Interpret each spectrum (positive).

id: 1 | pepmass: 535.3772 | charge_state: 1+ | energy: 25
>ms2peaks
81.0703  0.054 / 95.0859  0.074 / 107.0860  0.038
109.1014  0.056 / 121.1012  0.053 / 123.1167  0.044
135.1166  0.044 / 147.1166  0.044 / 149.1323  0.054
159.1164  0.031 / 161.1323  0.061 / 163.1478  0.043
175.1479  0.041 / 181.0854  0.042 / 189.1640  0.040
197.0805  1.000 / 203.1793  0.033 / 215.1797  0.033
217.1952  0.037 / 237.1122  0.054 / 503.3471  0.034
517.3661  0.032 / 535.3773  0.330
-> Tentative composition C35H51O4+. Confidence 0.69. Retention time: 873 s.
Peak formulas, by exact mass: 535.3773 C35H51O4+ (precursor) | 237.1122 C13H17O4+ | 197.0805 C10H13O4+ | 189.1640 C14H21+ | 181.0854 C10H13O3+ | 175.1479 C13H19+ | 163.1478 C12H19+ | 161.1323 C12H17+ | 149.1323 C11H17+ | 147.1166 C11H15+ | 135.1166 C10H15+ | 123.1167 C9H15+ | 121.1012 C9H13+ | 109.1014 C8H13+ | 95.0859 C7H11+ | 81.0703 C6H9+

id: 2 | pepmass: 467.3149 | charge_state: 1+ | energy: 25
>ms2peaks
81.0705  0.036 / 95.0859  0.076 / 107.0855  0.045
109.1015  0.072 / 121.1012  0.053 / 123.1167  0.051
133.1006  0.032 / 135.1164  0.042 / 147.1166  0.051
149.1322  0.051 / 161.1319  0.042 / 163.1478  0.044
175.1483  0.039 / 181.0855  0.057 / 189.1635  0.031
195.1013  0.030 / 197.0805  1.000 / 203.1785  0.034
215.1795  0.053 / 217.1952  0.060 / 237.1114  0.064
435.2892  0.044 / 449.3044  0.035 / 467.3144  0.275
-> Ion formula C30H43O4+; adduct and structure open. Confidence 0.90. Retention time: 873 s.
Peak formulas, by exact mass: 467.3144 C30H43O4+ (precursor) | 435.2892 C29H39O3+ (CH4O lost) | 217.1952 C16H25+ | 215.1795 C16H23+ | 197.0805 C10H13O4+ | 181.0855 C10H13O3+ | 163.1478 C12H19+ | 161.1319 C12H17+ | 149.1322 C11H17+ | 147.1166 C11H15+ | 135.1164 C10H15+ | 123.1167 C9H15+ | 121.1012 C9H13+ | 109.1015 C8H13+ | 107.0855 C8H11+ | 95.0859 C7H11+

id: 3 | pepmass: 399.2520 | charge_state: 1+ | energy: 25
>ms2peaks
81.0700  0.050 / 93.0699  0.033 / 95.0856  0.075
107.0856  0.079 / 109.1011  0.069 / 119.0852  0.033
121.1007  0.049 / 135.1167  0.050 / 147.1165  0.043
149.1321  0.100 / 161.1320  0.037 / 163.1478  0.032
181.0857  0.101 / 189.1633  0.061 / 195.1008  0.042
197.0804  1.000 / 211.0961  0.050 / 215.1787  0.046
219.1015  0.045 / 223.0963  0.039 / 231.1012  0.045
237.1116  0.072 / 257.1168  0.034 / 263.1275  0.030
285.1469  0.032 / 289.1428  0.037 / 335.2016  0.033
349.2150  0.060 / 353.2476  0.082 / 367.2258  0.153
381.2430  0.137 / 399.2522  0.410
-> Ion formula C25H35O4+; adduct and structure open. Confidence 0.98. Retention time: 874 s.
Peak formulas, by exact mass: 399.2522 C25H35O4+ (precursor) | 381.2430 C25H33O3+ (H2O lost) | 353.2476 C24H33O2+ (CH2O2 lost) | 237.1116 C13H17O4+ | 231.1012 C14H15O3+ | 219.1015 C13H15O3+ | 211.0961 C11H15O4+ | 197.0804 C10H13O4+ | 189.1633 C14H21+ | 181.0857 C10H13O3+ | 149.1321 C11H17+ | 147.1165 C11H15+ | 135.1167 C10H15+ | 121.1007 C9H13+ | 109.1011 C8H13+ | 107.0856 C8H11+ | 95.0856 C7H11+ | 81.0700 C6H9+

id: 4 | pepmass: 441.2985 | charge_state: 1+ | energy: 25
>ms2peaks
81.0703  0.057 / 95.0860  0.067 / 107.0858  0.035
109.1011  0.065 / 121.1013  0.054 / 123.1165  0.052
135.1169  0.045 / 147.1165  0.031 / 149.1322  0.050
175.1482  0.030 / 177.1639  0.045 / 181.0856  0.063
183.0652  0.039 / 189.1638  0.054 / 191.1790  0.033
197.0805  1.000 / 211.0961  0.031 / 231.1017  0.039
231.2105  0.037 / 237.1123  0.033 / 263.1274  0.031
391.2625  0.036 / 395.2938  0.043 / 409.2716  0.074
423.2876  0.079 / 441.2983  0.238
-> Tentative composition C28H41O4+. Confidence 0.89. Retention time: 874 s.
Peak formulas, by exact mass: 441.2983 C28H41O4+ (precursor) | 395.2938 C27H39O2+ (CH2O2 lost) | 197.0805 C10H13O4+ | 189.1638 C14H21+ | 181.0856 C10H13O3+ | 177.1639 C13H21+ | 149.1322 C11H17+ | 135.1169 C10H15+ | 123.1165 C9H15+ | 121.1013 C9H13+ | 109.1011 C8H13+ | 95.0860 C7H11+ | 81.0703 C6H9+

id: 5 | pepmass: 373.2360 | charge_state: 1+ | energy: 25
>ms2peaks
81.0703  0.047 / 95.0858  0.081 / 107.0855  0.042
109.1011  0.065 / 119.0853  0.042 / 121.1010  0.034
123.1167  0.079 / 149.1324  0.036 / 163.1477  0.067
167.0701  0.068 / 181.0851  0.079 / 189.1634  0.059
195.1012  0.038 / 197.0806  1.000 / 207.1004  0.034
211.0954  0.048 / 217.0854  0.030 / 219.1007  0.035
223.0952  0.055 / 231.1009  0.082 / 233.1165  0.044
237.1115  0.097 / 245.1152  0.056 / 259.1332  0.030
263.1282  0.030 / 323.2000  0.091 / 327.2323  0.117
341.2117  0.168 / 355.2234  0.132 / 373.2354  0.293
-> Ion formula C23H33O4+; adduct and structure open. Confidence 0.98. Retention time: 875 s.
Peak formulas, by exact mass: 373.2354 C23H33O4+ (precursor) | 341.2117 C22H29O3+ (CH4O lost) | 327.2323 C22H31O2+ (CH2O2 lost) | 323.2000 C22H27O2+ (CH6O2 lost) | 197.0806 C10H13O4+ | 189.1634 C14H21+ | 167.0701 C9H11O3+ | 163.1477 C12H19+ | 123.1167 C9H15+ | 119.0853 C9H11+ | 109.1011 C8H13+ | 107.0855 C8H11+ | 95.0858 C7H11+ | 81.0703 C6H9+
Possible structures for C23H32O4 [M+H]+ (probability): Metachromin T, COc1cc(OC)c2c(c1O)C=CC(C)(CCC1(C)CCC=C(C)C1C)O2 0.05 | CC=C(CC1=C(C)C(=O)C(OC)=C(OC)C1=O)CC(C)(C)CC=C1CC1C 0.04 | COC1=CC(=O)C(OC)=C(CC2(C)C(C)CCC3(C)C(C)=CCCC32)C1=O 0.03 | none of these 0.88

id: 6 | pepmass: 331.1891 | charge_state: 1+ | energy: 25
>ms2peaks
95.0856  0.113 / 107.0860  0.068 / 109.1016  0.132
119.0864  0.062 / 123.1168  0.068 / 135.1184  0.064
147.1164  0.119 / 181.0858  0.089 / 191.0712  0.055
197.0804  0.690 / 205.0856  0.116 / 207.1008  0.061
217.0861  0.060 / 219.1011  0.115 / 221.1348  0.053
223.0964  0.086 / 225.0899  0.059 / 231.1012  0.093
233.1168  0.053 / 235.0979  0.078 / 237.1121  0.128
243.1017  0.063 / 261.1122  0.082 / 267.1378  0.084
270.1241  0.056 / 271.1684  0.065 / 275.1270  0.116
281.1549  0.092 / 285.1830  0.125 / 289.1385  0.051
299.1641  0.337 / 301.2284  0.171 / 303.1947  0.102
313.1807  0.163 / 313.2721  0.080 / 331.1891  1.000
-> Ion formula C20H27O4+; adduct and structure open. Confidence 0.99. Retention time: 875 s.
Peak formulas, by exact mass: 331.1891 C20H27O4+ (precursor) | 313.1807 C20H25O3+ (H2O lost) | 303.1947 C19H27O3+ (CO lost) | 299.1641 C19H23O3+ (CH4O lost) | 281.1549 C19H21O2+ (CH6O2 lost) | 267.1378 C18H19O2+ (C2H8O2 lost) | 261.1122 C15H17O4+ (C5H10 lost) | 243.1017 C15H15O3+ (C5H12O lost) | 237.1121 C13H17O4+ (C7H10 lost) | 235.0979 C13H15O4+ (C7H12 lost) | 233.1168 C14H17O3+ (C6H10O lost) | 231.1012 C14H15O3+ | 223.0964 C12H15O4+ | 219.1011 C13H15O3+ | 217.0861 C13H13O3+ | 205.0856 C12H13O3+ | 197.0804 C10H13O4+ | 191.0712 C11H11O3+ | 181.0858 C10H13O3+ | 147.1164 C11H15+ | 123.1168 C9H15+ | 119.0864 C9H11+ | 109.1016 C8H13+ | 107.0860 C8H11+ | 95.0856 C7H11+

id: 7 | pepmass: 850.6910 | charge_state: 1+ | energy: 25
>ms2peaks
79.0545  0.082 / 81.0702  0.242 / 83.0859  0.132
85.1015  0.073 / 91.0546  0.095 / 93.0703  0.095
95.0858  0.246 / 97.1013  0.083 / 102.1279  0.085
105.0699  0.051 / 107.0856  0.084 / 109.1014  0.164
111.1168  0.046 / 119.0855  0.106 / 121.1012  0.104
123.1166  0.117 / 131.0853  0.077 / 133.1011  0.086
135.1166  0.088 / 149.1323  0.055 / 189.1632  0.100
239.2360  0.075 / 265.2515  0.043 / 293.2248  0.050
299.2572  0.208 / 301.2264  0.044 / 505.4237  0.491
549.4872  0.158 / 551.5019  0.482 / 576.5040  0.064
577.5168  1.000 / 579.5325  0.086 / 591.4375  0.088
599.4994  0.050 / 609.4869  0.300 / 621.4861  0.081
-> Lipid: TG 51:8 (C54H88O6, [M+NH4]+). Retention time: 879 s.
Peak formulas, by exact mass: 609.4869 C40H65O4+ | 549.4872 C35H65O4+ | 149.1323 C11H17+ | 135.1166 C10H15+ | 133.1011 C10H13+ | 131.0853 C10H11+ | 123.1166 C9H15+ | 121.1012 C9H13+ | 119.0855 C9H11+ | 111.1168 C8H15+ | 109.1014 C8H13+ | 107.0856 C8H11+ | 105.0699 C8H9+ | 102.1279 C6H16N+ | 97.1013 C7H13+ | 95.0858 C7H11+ | 93.0703 C7H9+ | 91.0546 C7H7+ | 85.1015 C6H13+ | 83.0859 C6H11+ | 81.0702 C6H9+ | 79.0545 C6H7+

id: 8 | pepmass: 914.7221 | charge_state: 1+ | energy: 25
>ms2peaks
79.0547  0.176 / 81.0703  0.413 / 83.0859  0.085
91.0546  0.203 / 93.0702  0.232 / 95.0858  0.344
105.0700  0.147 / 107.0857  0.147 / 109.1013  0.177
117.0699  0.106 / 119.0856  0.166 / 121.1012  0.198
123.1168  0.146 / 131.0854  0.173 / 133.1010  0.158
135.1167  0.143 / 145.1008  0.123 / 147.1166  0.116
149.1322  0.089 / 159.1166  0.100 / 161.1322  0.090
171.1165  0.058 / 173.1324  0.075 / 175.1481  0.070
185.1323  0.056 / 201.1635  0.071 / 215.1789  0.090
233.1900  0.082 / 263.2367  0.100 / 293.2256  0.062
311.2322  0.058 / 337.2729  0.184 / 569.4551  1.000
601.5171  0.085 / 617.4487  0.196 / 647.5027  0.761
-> Ion C59H96NO6+, likely [M+NH4]+ of C59H92O6; structure open. Confidence 0.98. Retention time: 880 s.
Peak formulas, by exact mass: 647.5027 C43H67O4+ | 569.4551 C37H61O4+ | 263.2367 C18H31O+ | 233.1900 C16H25O+ | 215.1789 C16H23+ | 201.1635 C15H21+ | 185.1323 C14H17+ | 175.1481 C13H19+ | 173.1324 C13H17+ | 171.1165 C13H15+ | 161.1322 C12H17+ | 159.1166 C12H15+ | 149.1322 C11H17+ | 147.1166 C11H15+ | 145.1008 C11H13+ | 135.1167 C10H15+ | 133.1010 C10H13+ | 131.0854 C10H11+ | 123.1168 C9H15+ | 121.1012 C9H13+ | 119.0856 C9H11+ | 117.0699 C9H9+ | 109.1013 C8H13+ | 107.0857 C8H11+ | 105.0700 C8H9+ | 95.0858 C7H11+ | 93.0702 C7H9+ | 91.0546 C7H7+ | 83.0859 C6H11+ | 81.0703 C6H9+ | 79.0547 C6H7+

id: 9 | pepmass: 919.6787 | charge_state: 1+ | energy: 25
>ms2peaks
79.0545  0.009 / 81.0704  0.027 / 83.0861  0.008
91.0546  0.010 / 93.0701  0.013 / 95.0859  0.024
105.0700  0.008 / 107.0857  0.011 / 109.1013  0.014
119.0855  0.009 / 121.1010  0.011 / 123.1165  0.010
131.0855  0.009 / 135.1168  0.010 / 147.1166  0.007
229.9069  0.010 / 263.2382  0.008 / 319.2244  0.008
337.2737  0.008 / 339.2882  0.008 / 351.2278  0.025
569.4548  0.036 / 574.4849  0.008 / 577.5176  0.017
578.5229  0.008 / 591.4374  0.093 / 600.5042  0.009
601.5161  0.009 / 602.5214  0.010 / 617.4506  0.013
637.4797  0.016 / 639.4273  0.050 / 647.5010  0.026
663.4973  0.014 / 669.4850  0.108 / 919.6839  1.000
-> Tentative composition C59H92NaO6+. Retention time: 880 s.
Peak formulas, by exact mass: 919.6839 C59H92NaO6+ (precursor) | 669.4850 C43H66NaO4+ | 647.5010 C41H68NaO4+ | 637.4797 C39H66NaO5+ | 601.5161 C37H70NaO4+ | 591.4374 C37H60NaO4+ | 569.4548 C35H62NaO4+ | 339.2882 C19H40NaO3+ | 337.2737 C21H37O3+ | 319.2244 C18H32NaO3+ | 263.2382 C18H31O+ | 147.1166 C11H15+ | 135.1168 C10H15+ | 131.0855 C10H11+ | 123.1165 C9H15+ | 121.1010 C9H13+ | 119.0855 C9H11+ | 109.1013 C8H13+ | 107.0857 C8H11+ | 105.0700 C8H9+ | 95.0859 C7H11+ | 93.0701 C7H9+ | 91.0546 C7H7+ | 83.0861 C6H11+ | 81.0704 C6H9+ | 79.0545 C6H7+

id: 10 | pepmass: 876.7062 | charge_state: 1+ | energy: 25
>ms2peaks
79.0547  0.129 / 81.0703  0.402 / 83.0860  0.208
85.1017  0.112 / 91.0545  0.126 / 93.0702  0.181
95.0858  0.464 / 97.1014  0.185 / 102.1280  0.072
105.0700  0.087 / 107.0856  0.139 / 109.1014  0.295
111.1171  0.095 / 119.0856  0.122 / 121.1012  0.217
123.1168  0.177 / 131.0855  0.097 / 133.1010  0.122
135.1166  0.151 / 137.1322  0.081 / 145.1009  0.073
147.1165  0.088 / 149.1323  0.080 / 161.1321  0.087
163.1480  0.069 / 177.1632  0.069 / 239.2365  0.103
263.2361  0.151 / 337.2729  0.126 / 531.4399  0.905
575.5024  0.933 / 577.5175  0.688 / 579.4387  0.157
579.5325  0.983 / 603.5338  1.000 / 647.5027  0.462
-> [M+NH4]+ of TG 53:9, C56H90O6 (rule-based lipid annotation). Retention time: 881 s.
Peak formulas, by exact mass: 647.5027 C43H67O4+ | 603.5338 C39H71O4+ | 575.5024 C37H67O4+ | 531.4399 C34H59O4+ | 337.2729 C21H37O3+ | 239.2365 C16H31O+ | 163.1480 C12H19+ | 161.1321 C12H17+ | 149.1323 C11H17+ | 147.1165 C11H15+ | 145.1009 C11H13+ | 137.1322 C10H17+ | 135.1166 C10H15+ | 133.1010 C10H13+ | 131.0855 C10H11+ | 123.1168 C9H15+ | 121.1012 C9H13+ | 119.0856 C9H11+ | 111.1171 C8H15+ | 109.1014 C8H13+ | 107.0856 C8H11+ | 105.0700 C8H9+ | 102.1280 C6H16N+ | 97.1014 C7H13+ | 95.0858 C7H11+ | 93.0702 C7H9+ | 91.0545 C7H7+ | 85.1017 C6H13+ | 83.0860 C6H11+ | 81.0703 C6H9+ | 79.0547 C6H7+

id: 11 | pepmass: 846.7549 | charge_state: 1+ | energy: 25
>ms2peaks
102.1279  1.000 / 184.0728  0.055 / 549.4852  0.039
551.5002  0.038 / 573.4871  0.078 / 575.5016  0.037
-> Ion formula C53H100NO6+; adduct and structure open. Confidence 0.98. Retention time: 883 s.
Peak formulas, by exact mass: 573.4871 C37H65O4+

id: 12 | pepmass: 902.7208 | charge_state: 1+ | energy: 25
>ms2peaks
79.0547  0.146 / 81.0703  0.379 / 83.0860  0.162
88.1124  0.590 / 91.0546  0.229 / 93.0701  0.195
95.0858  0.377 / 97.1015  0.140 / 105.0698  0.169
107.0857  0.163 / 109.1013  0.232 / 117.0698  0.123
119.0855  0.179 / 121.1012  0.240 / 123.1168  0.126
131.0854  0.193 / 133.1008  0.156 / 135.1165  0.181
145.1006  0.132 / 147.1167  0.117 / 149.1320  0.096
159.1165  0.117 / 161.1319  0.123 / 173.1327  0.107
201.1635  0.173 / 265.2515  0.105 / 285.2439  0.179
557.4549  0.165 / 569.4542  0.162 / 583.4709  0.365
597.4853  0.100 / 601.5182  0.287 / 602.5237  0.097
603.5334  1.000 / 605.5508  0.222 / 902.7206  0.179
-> Ion formula C53H101KNO7+; adduct and structure open. Another ion of the same compound would help confirm this. Confidence 0.90. Retention time: 883 s.
Peak formulas, by exact mass: 902.7206 C53H101KNO7+ (precursor) | 605.5508 C39H73O4+ | 603.5334 C39H71O4+ | 601.5182 C39H69O4+ | 597.4853 C34H70KO5+ | 583.4709 C33H68KO5+ | 569.4542 C32H66KO5+ | 285.2439 C17H33O3+ | 201.1635 C15H21+ | 173.1327 C13H17+ | 161.1319 C12H17+ | 159.1165 C12H15+ | 149.1320 C11H17+ | 147.1167 C11H15+ | 145.1006 C11H13+ | 135.1165 C10H15+ | 133.1008 C10H13+ | 131.0854 C10H11+ | 123.1168 C9H15+ | 121.1012 C9H13+ | 119.0855 C9H11+ | 117.0698 C9H9+ | 109.1013 C8H13+ | 107.0857 C8H11+ | 105.0698 C8H9+ | 97.1015 C7H13+ | 95.0858 C7H11+ | 93.0701 C7H9+ | 91.0546 C7H7+ | 88.1124 C5H14N+ | 83.0860 C6H11+ | 81.0703 C6H9+ | 79.0547 C6H7+

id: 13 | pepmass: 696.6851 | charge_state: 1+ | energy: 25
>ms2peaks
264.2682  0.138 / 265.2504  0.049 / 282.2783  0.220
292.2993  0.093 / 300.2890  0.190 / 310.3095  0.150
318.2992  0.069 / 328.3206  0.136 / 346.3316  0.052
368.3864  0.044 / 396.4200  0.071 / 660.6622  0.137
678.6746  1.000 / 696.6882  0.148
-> Ion C44H90NO4+, likely [M+H]+ of C44H89NO4; structure open. Confidence 0.99. Retention time: 884 s.
Peak formulas, by exact mass: 696.6882 C44H90NO4+ (precursor) | 678.6746 C44H88NO3+ (H2O lost) | 396.4200 C26H54NO+ | 346.3316 C20H44NO3+ | 328.3206 C20H42NO2+ | 300.2890 C18H38NO2+ | 292.2993 C20H38N+ | 264.2682 C18H34N+

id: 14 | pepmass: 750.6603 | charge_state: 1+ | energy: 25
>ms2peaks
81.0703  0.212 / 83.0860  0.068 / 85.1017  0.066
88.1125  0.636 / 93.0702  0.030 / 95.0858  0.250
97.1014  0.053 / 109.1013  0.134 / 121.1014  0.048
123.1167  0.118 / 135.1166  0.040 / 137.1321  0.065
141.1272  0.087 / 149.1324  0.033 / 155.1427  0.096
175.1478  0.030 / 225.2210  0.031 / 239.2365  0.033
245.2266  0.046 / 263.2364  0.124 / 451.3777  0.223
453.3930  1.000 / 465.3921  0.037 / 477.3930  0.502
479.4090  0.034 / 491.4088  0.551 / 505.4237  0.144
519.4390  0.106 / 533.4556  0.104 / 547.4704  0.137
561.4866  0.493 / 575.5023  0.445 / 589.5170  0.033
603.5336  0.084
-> Ion formula C46H88NO6+; adduct and structure open. Confidence 0.99. Retention time: 886 s.
Peak formulas, by exact mass: 603.5336 C39H71O4+ | 575.5023 C37H67O4+ | 561.4866 C36H65O4+ | 533.4556 C34H61O4+ | 491.4088 C31H55O4+ | 477.3930 C30H53O4+ | 453.3930 C28H53O4+ | 451.3777 C28H51O4+ | 263.2364 C18H31O+ | 245.2266 C18H29+ | 155.1427 C10H19O+ | 141.1272 C9H17O+ | 137.1321 C10H17+ | 135.1166 C10H15+ | 123.1167 C9H15+ | 121.1014 C9H13+ | 109.1013 C8H13+ | 97.1014 C7H13+ | 95.0858 C7H11+ | 85.1017 C6H13+ | 83.0860 C6H11+ | 81.0703 C6H9+

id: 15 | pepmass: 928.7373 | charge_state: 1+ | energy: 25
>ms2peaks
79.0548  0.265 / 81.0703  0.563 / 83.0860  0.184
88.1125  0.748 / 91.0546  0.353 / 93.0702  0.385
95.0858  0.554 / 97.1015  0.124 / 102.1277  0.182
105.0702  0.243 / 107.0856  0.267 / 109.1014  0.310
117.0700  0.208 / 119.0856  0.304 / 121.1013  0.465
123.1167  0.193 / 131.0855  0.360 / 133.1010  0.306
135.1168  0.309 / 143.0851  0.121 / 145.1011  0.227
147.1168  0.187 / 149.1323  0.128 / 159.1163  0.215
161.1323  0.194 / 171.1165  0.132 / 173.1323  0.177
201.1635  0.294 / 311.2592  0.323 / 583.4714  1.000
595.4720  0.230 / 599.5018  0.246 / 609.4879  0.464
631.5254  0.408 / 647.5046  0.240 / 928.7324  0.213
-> Ion formula C60H98NO6+; adduct and structure open. Confidence 0.98. Retention time: 886 s.
Peak formulas, by exact mass: 928.7324 C60H98NO6+ (precursor) | 647.5046 C43H67O4+ | 609.4879 C40H65O4+ | 595.4720 C39H63O4+ | 583.4714 C38H63O4+ | 311.2592 C19H35O3+ | 201.1635 C15H21+ | 173.1323 C13H17+ | 171.1165 C13H15+ | 161.1323 C12H17+ | 159.1163 C12H15+ | 149.1323 C11H17+ | 147.1168 C11H15+ | 145.1011 C11H13+ | 143.0851 C11H11+ | 135.1168 C10H15+ | 133.1010 C10H13+ | 131.0855 C10H11+ | 123.1167 C9H15+ | 121.1013 C9H13+ | 119.0856 C9H11+ | 117.0700 C9H9+ | 109.1014 C8H13+ | 107.0856 C8H11+ | 105.0702 C8H9+ | 97.1015 C7H13+ | 95.0858 C7H11+ | 93.0702 C7H9+ | 91.0546 C7H7+ | 83.0860 C6H11+ | 81.0703 C6H9+ | 79.0548 C6H7+

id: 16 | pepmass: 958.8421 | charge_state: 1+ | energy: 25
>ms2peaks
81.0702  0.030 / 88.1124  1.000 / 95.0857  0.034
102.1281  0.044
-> Unknown. Retention time: 890 s.

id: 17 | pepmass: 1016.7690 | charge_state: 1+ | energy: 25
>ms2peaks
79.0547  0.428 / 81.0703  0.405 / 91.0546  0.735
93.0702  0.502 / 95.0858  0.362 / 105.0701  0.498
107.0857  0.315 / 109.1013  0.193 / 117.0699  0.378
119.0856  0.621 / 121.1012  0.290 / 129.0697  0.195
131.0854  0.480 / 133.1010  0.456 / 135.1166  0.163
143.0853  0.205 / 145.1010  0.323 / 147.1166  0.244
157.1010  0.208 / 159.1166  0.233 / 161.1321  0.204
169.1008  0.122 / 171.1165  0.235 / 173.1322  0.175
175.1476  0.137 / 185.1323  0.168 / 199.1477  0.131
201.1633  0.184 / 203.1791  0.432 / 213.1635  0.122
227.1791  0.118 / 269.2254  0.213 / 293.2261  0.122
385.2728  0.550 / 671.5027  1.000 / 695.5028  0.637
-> Ion formula C65H103NNaO6+; adduct and structure open. Another ion of the same compound would help confirm this. Confidence 0.94. Retention time: 893 s.
Peak formulas, by exact mass: 293.2261 C22H29+ | 227.1791 C17H23+ | 213.1635 C16H21+ | 203.1791 C15H23+ | 201.1633 C15H21+ | 199.1477 C15H19+ | 185.1323 C14H17+ | 175.1476 C13H19+ | 173.1322 C13H17+ | 171.1165 C13H15+ | 169.1008 C13H13+ | 161.1321 C12H17+ | 159.1166 C12H15+ | 157.1010 C12H13+ | 147.1166 C11H15+ | 145.1010 C11H13+ | 143.0853 C11H11+ | 135.1166 C10H15+ | 133.1010 C10H13+ | 131.0854 C10H11+ | 129.0697 C10H9+ | 121.1012 C9H13+ | 119.0856 C9H11+ | 117.0699 C9H9+ | 109.1013 C8H13+ | 107.0857 C8H11+ | 105.0701 C8H9+ | 95.0858 C7H11+ | 93.0702 C7H9+ | 91.0546 C7H7+ | 81.0703 C6H9+ | 79.0547 C6H7+

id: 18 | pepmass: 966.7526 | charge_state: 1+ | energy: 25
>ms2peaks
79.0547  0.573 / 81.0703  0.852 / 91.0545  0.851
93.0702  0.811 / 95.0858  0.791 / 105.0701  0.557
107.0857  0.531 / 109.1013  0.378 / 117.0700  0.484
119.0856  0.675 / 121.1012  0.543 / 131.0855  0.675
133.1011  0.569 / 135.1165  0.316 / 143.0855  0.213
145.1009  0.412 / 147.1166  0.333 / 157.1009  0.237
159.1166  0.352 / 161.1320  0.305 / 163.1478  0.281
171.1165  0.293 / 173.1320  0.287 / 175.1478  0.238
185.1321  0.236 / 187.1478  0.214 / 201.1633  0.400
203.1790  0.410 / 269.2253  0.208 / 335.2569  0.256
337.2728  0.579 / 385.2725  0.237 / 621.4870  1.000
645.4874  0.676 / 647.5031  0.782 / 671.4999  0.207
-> Ion formula C61H101NNaO6+; adduct and structure open. Another ion of the same compound would help confirm this. Confidence 0.95. Retention time: 897 s.
Peak formulas, by exact mass: 671.4999 C43H68NaO4+ | 385.2725 C23H38NaO3+ | 337.2728 C19H38NaO3+ | 335.2569 C19H36NaO3+ | 203.1790 C15H23+ | 201.1633 C15H21+ | 187.1478 C14H19+ | 185.1321 C14H17+ | 175.1478 C13H19+ | 173.1320 C13H17+ | 171.1165 C13H15+ | 163.1478 C12H19+ | 161.1320 C12H17+ | 159.1166 C12H15+ | 157.1009 C12H13+ | 147.1166 C11H15+ | 145.1009 C11H13+ | 143.0855 C11H11+ | 135.1165 C10H15+ | 133.1011 C10H13+ | 131.0855 C10H11+ | 121.1012 C9H13+ | 119.0856 C9H11+ | 117.0700 C9H9+ | 109.1013 C8H13+ | 107.0857 C8H11+ | 105.0701 C8H9+ | 95.0858 C7H11+ | 93.0702 C7H9+ | 91.0545 C7H7+ | 81.0703 C6H9+ | 79.0547 C6H7+

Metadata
Sample origin: Mus musculus
MS platform: Thermo Q Exactive Plus Orbitrap
Genotype: wild type
Material: liver
Time: 3 h NAC
Treatment: 24 h fasting then N-acetylcysteine
Method: positive mode, reversed phase C18
Sample: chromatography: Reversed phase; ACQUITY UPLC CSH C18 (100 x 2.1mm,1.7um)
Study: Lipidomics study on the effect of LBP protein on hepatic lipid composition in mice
